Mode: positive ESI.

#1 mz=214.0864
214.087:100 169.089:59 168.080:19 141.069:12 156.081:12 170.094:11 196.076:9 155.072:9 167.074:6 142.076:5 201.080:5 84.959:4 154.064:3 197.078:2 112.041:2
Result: Ion C13H12NO2+, likely [M+H]+ of C13H11NO2; structure open. (p = 0.98). Retention 98 s.
Peak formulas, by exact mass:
- 141.069 = C11H9+
- 156.081 = C11H10N+
- 168.080 = C12H10N+
- 196.076 = C13H10NO+
- 214.087 = C13H12NO2+ (precursor)

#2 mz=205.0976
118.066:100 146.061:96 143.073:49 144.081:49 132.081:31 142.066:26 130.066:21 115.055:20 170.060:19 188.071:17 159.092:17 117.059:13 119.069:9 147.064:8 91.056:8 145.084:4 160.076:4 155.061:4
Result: [M+H]+, C11H12N2O2, NC(Cc1c[nH]c2ccccc12)C(=O)O, Tryptophan [level 2]. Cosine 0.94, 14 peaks. Retention 92 s.
Peak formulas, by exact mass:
- 91.056 = C7H7+
- 115.055 = C9H7+
- 118.066 = C8H8N+ (piece *c1c[nH]c2ccccc12)
- 130.066 = C9H8N+ indolylmethyl (quinolinium)
- 132.081 = C9H10N+ (piece *Cc1c[nH]c2ccccc12)
- 142.066 = C10H8N+
- 144.081 = C10H10N+
- 146.061 = C9H8NO+
- 159.092 = C10H11N2+ tryptophan immonium
- 170.060 = C11H8NO+
- 188.071 = C11H10NO2+

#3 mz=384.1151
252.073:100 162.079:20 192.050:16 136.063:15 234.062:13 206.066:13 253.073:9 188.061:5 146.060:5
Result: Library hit: S-N6-succinyladenosine; C14H17N5O8; [M+H]+; c1nc(NC(CC(=O)O)C(=O)O)c2ncn(C3OC(CO)C(O)C3O)c2n1. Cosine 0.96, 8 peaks. Retention 89 s.
Peak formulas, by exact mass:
- 136.063 = C5H6N5+ protonated adenine
- 192.050 = C6H10NO6+
- 252.073 = C9H10N5O4+ (piece *n1cnc2c(NC(CC(=O)O)C(=O)O)ncnc21)

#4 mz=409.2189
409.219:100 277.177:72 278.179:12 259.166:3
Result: Ion C20H34NaO7+, likely [M+Na]+ of C20H34O7; structure open. (p = 0.97). Retention 283 s.
Peak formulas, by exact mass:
- 259.166 = C15H24NaO2+
- 277.177 = C15H26NaO3+
- 409.219 = C20H34NaO7+ (precursor)

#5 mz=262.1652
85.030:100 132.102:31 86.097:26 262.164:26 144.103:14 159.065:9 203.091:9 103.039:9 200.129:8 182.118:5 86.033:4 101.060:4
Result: Lipid: CAR 5:0;O (C12H23NO5, [M+H]+). Retention 24 s.
Peak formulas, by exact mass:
- 85.030 = C4H5O2+
- 86.097 = C5H12N+
- 101.060 = C5H9O2+
- 103.039 = C4H7O3+
- 132.102 = C6H14NO2+
- 144.103 = C7H14NO2+
- 159.065 = C7H11O4+
- 182.118 = C10H16NO2+
- 200.129 = C10H18NO3+
- 203.091 = C9H15O5+
- 262.164 = C12H24NO5+ (precursor)

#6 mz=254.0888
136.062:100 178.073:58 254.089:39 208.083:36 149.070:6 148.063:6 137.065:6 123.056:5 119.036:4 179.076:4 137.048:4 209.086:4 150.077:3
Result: Ion formula C9H12N5O4+; adduct and structure open. (p = 1.00). Retention 19 s.
Peak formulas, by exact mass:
- 119.036 = C5H3N4+
- 123.056 = C6H7N2O+
- 136.062 = C5H6N5+
- 148.063 = C6H6N5+
- 178.073 = C7H8N5O+
- 208.083 = C8H10N5O2+
- 254.089 = C9H12N5O4+ (precursor)

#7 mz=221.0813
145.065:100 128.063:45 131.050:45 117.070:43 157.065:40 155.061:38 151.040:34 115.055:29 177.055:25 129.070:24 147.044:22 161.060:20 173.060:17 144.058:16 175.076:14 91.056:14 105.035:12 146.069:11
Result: Ion formula C12H13O4+; adduct and structure open. (p = 1.00). Retention 176 s.
Peak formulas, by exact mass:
- 91.056 = C7H7+
- 115.055 = C9H7+
- 117.070 = C9H9+
- 129.070 = C10H9+
- 131.050 = C9H7O+
- 145.065 = C10H9O+
- 147.044 = C9H7O2+
- 151.040 = C8H7O3+
- 157.065 = C11H9O+
- 161.060 = C10H9O2+
- 173.060 = C11H9O2+
- 175.076 = C11H11O2+
- 177.055 = C10H9O3+

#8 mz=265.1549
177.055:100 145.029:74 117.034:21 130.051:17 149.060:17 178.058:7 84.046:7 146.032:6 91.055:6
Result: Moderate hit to Feruloylputrescine, O(C)c1cc(C=CC(=O)NCCCCN)ccc1O; C14H20N2O3 as [M+H]+. The formula is firmer than the structure. Retention 143 s.
Peak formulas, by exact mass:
- 117.034 = C8H5O+
- 145.029 = C9H5O2+
- 149.060 = C9H9O2+
- 177.055 = C10H9O3+

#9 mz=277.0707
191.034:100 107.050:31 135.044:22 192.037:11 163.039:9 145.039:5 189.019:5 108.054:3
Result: Ion formula C14H13O6+; adduct and structure open. (p = 0.98). Retention 222 s.
Peak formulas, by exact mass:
- 107.050 = C7H7O+
- 135.044 = C8H7O2+
- 163.039 = C9H7O3+
- 191.034 = C10H7O4+

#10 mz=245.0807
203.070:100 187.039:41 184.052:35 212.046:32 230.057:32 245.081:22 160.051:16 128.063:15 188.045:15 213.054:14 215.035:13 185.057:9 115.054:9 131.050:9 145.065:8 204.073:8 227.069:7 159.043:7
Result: Ion formula C14H13O4+; adduct and structure open. (p = 1.00). Retention 267 s.
Peak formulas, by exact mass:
- 115.054 = C9H7+
- 131.050 = C9H7O+
- 145.065 = C10H9O+
- 187.039 = C11H7O3+
- 203.070 = C12H11O3+
- 213.054 = C13H9O3+
- 215.035 = C12H7O4+
- 245.081 = C14H13O4+ (precursor)

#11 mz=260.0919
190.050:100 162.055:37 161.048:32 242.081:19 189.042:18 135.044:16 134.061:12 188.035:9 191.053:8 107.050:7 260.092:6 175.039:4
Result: Ion C14H14NO4+, likely [M+H]+ of C14H13NO4; structure open. (p = 0.92). Retention 173 s.
Peak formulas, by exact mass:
- 107.050 = C7H7O+
- 134.061 = C8H8NO+
- 135.044 = C8H7O2+
- 162.055 = C9H8NO2+
- 175.039 = C10H7O3+
- 188.035 = C10H6NO3+
- 190.050 = C10H8NO3+
- 242.081 = C14H12NO3+
- 260.092 = C14H14NO4+ (precursor)

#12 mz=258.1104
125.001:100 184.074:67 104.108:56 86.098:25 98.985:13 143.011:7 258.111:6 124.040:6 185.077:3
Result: [M+H]+, C8H20NO6P, C[N+](C)(C)CCOP(=O)([O-])OCC(O)CO, Glycero-3-phosphocholine [level 2] The spectrum does not separate it from LPE O-3:0 (CCCOCC(O)COP(=O)(O)OCCN). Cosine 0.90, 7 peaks. Retention 18 s.
Peak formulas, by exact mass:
- 86.098 = C5H12N+
- 98.985 = H4O4P+
- 104.108 = C5H14NO+
- 125.001 = C2H6O4P+
- 184.074 = C5H15NO4P+
- 258.111 = C8H21NO6P+ (precursor)

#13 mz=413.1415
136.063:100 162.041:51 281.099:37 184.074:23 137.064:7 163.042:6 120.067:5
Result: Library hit: N6-Threonylcarbamoyladenosine; C15H20N6O8; [M+H]+; c12ncn(C3OC(CO)C(O)C3O)c1ncnc2NC(=O)NC(C(=O)O)C(C)O. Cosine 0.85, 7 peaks. Retention 152 s.
Peak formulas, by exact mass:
- 120.067 = C4H10NO3+ (piece *NC(C(=O)O)C(C)O)
- 136.063 = C5H6N5+ protonated adenine

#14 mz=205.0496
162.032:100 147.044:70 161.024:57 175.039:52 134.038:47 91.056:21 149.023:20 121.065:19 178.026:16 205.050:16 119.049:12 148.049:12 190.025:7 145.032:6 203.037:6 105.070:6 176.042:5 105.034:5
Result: Ion C11H9O4+, likely [M+H]+ of C11H8O4; structure open. (p = 0.84). Retention 199 s.
Peak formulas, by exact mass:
- 105.034 = C7H5O+
- 105.070 = C8H9+
- 119.049 = C8H7O+
- 121.065 = C8H9O+
- 147.044 = C9H7O2+
- 149.023 = C8H5O3+
- 161.024 = C9H5O3+
- 175.039 = C10H7O3+
- 205.050 = C11H9O4+ (precursor)

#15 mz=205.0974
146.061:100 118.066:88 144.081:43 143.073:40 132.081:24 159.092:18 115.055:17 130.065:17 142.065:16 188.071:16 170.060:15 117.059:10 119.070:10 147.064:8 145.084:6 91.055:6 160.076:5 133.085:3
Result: [M+H]+ of Tryptophan (C11H12N2O2); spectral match. [nH]1cc(CC(N)C(=O)O)c2ccccc12 No standard was run, so an isomer is possible. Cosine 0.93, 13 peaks. Retention 84 s.
Peak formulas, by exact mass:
- 91.055 = C7H7+
- 115.055 = C9H7+
- 118.066 = C8H8N+ (piece *c1c[nH]c2ccccc12)
- 130.065 = C9H8N+ indolylmethyl (quinolinium)
- 132.081 = C9H10N+ (piece *Cc1c[nH]c2ccccc12)
- 142.065 = C10H8N+
- 144.081 = C10H10N+
- 146.061 = C9H8NO+
- 159.092 = C10H11N2+ tryptophan immonium
- 170.060 = C11H8NO+
- 188.071 = C11H10NO2+

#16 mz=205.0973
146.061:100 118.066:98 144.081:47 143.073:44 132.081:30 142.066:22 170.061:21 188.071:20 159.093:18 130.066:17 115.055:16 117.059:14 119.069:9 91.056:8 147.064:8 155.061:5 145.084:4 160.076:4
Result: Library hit: Tryptophan; C11H12N2O2; [M+H]+; NC(Cc1c[nH]c2ccccc12)C(=O)O. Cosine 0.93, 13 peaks. Retention 85 s.
Peak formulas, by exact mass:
- 115.055 = C9H7+
- 118.066 = C8H8N+ (piece *c1c[nH]c2ccccc12)
- 130.066 = C9H8N+ indolylmethyl (quinolinium)
- 132.081 = C9H10N+ (piece *Cc1c[nH]c2ccccc12)
- 142.066 = C10H8N+
- 144.081 = C10H10N+
- 146.061 = C9H8NO+
- 159.093 = C10H11N2+ tryptophan immonium
- 170.061 = C11H8NO+
- 188.071 = C11H10NO2+

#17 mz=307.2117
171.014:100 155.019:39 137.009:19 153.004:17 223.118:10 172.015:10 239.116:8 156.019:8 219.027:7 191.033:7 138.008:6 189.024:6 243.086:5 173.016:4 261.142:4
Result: No confident match or formula. Retention 246 s.

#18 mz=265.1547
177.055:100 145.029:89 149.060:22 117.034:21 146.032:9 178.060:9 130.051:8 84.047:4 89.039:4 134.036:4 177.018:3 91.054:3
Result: [M+H]+, C14H20N2O3, COc1cc(C=CC(=O)NCCCCN)ccc1O, Feruloylputrescine [level 2]. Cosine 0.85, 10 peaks. Retention 147 s.
Peak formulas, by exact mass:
- 89.039 = C7H5+
- 117.034 = C8H5O+
- 145.029 = C9H5O2+
- 149.060 = C9H9O2+ (piece *C=Cc1ccc(O)c(OC)c1)
- 177.055 = C10H9O3+ feruloyl acylium

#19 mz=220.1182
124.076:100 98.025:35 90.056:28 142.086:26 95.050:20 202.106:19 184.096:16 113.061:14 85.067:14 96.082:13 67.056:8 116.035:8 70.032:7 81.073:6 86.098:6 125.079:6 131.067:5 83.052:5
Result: Tentative: pantothenic acid (C9H17NO5, [M+H]+), N(CCC(=O)O)C(=O)C(O)C(C)(C)CO, or a close isomer. Retention 38 s.
Peak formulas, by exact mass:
- 86.098 = C5H12N+
- 90.056 = C3H8NO2+
- 95.050 = C6H7O+
- 96.082 = C6H10N+
- 98.025 = C4H4NO2+
- 113.061 = C6H9O2+
- 116.035 = C4H6NO3+
- 124.076 = C7H10NO+
- 142.086 = C7H12NO2+
- 184.096 = C9H14NO3+

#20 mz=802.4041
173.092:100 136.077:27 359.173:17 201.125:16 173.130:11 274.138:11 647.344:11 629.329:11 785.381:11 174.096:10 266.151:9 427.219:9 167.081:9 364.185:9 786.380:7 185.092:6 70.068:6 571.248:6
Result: Unknown. Retention 243 s.

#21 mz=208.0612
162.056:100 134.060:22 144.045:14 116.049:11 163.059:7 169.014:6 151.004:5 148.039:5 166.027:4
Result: Ion C10H10NO4+, likely [M+H]+ of C10H9NO4; structure open. Likely class: Indoles and derivatives. (p = 0.98). Retention 136 s.
Ranked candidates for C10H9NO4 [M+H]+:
- 2-(7-hydroxy-2-oxo-1,3-dihydroindol-3-yl)acetic acid, O=C(O)CC1C(=O)Nc2c(O)cccc21, p=0.14
- 2-(6-hydroxy-2-oxo-1,3-dihydroindol-3-yl)acetic acid, O=C(O)CC1C(=O)Nc2cc(O)ccc21, p=0.05
- 2-(5-hydroxy-2-oxo-1,3-dihydroindol-3-yl)acetic acid, O=C(O)CC1C(=O)Nc2ccc(O)cc21 (in silico), p=0.03
- not listed, p=0.78
Peak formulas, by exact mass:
- 116.049 = C8H6N+
- 134.060 = C8H8NO+
- 144.045 = C9H6NO+
- 148.039 = C8H6NO2+
- 162.056 = C9H8NO2+

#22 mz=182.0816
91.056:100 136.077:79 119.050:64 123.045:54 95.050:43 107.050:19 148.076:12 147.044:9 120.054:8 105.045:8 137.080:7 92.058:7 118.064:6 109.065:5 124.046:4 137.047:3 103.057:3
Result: [M+H]+ of Tyrosine (C9H11NO3); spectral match. NC(Cc1ccc(O)cc1)C(=O)O Isomers are not excluded. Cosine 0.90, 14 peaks. Retention 22 s.
Peak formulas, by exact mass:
- 91.056 = C7H7+ benzyl/tropylium
- 95.050 = C6H7O+ (piece *c1ccc(O)cc1)
- 107.050 = C7H7O+ hydroxybenzyl
- 109.065 = C7H9O+ (piece *Cc1ccc(O)cc1)
- 118.064 = C8H8N+
- 119.050 = C8H7O+
- 123.045 = C7H7O2+
- 136.077 = C8H10NO+ tyrosine immonium
- 147.044 = C9H7O2+

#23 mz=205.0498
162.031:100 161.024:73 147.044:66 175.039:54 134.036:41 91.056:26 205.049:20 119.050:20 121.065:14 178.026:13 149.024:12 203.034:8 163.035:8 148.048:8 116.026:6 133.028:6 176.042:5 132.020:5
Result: Level 3: related to the [M+H-H2O]+ ion of 6-Formyl-2,3-dimethoxybenzoic acid, COc1ccc(C=O)c(C(=O)O)c1OC, with +C (+12.0000 Da). Ion formula C11H9O4+. Treat the relationship as a lead only. Retention 200 s.
Peak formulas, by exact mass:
- 91.056 = C7H7+
- 119.050 = C8H7O+
- 121.065 = C8H9O+
- 133.028 = C8H5O2+
- 147.044 = C9H7O2+
- 149.024 = C8H5O3+
- 161.024 = C9H5O3+
- 175.039 = C10H7O3+
- 205.049 = C11H9O4+ (precursor)

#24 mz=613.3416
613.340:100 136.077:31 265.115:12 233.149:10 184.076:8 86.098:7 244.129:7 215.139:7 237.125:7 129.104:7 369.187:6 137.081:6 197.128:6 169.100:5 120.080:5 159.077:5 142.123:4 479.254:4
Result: Not annotated. Retention 207 s.

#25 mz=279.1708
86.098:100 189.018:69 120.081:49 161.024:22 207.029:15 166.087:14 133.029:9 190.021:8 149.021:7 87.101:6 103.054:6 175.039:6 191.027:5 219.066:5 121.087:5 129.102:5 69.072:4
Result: Ion C15H23N2O3+, likely [M+H]+ of C15H22N2O3; structure open. (p = 0.98). Retention 182 s.
Ranked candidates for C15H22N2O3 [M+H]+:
- H-Leu-Phe-OH, CC(C)CC(N)C(=O)NC(Cc1ccccc1)C(=O)O, p=0.13
- H-Ile-Phe, CCC(C)C(N)C(=O)NC(Cc1ccccc1)C(=O)O, p=0.03
- not listed, p=0.84
Peak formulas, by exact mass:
- 86.098 = C5H12N+
- 103.054 = C8H7+
- 120.081 = C8H10N+
- 121.087 = C5H13O3+
- 129.102 = C6H13N2O+
- 133.029 = C8H5O2+
- 166.087 = C9H12NO2+

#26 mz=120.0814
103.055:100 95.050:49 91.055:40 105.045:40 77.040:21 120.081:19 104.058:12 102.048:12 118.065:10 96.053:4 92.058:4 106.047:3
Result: Ion formula C8H10N+; adduct and structure open. May be an in-source fragment. (p = 1.00). Retention 31 s.
Peak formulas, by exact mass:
- 91.055 = C7H7+
- 103.055 = C8H7+
- 120.081 = C8H10N+ (precursor)

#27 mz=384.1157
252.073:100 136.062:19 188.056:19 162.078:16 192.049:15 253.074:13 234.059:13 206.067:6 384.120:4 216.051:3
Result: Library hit: S-N6-succinyladenosine; C14H17N5O8; [M+H]+; O=C(O)CC(Nc1ncnc2c1ncn2C1OC(CO)C(O)C1O)C(=O)O. No standard was run, so an isomer is possible. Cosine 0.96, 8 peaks. Retention 84 s.
Peak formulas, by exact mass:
- 162.078 = C7H8N5+
- 252.073 = C9H10N5O4+ (piece *n1cnc2c(NC(CC(=O)O)C(=O)O)ncnc21)
- 384.120 = C14H18N5O8+ (precursor)

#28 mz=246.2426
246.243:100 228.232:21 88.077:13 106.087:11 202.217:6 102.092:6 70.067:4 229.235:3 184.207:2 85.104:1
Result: Ion formula C14H32NO2+; adduct and structure open. (p = 1.00). Retention 277 s.
Peak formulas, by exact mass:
- 184.207 = C12H26N+
- 202.217 = C12H28NO+
- 228.232 = C14H30NO+
- 246.243 = C14H32NO2+ (precursor)

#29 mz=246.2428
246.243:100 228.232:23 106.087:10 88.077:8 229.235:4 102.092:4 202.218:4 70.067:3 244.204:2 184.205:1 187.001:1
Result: Ion formula C14H32NO2+; adduct and structure open. Likely class: Fatty Acyls. (p = 1.00). Retention 275 s.
Peak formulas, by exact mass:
- 184.205 = C12H26N+
- 202.218 = C12H28NO+
- 228.232 = C14H30NO+
- 246.243 = C14H32NO2+ (precursor)

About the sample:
Source given for the study: food metagenome
Mass spectrometer: maXis
Preparation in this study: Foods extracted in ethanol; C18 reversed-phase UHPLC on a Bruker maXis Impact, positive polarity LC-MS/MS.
Sample: extract: ethanol; material: food; method: C18 RP-UHPLC, positive mode, maXis Impact; dose: 10x dilution
Data set: FOOD Project - Plate 1
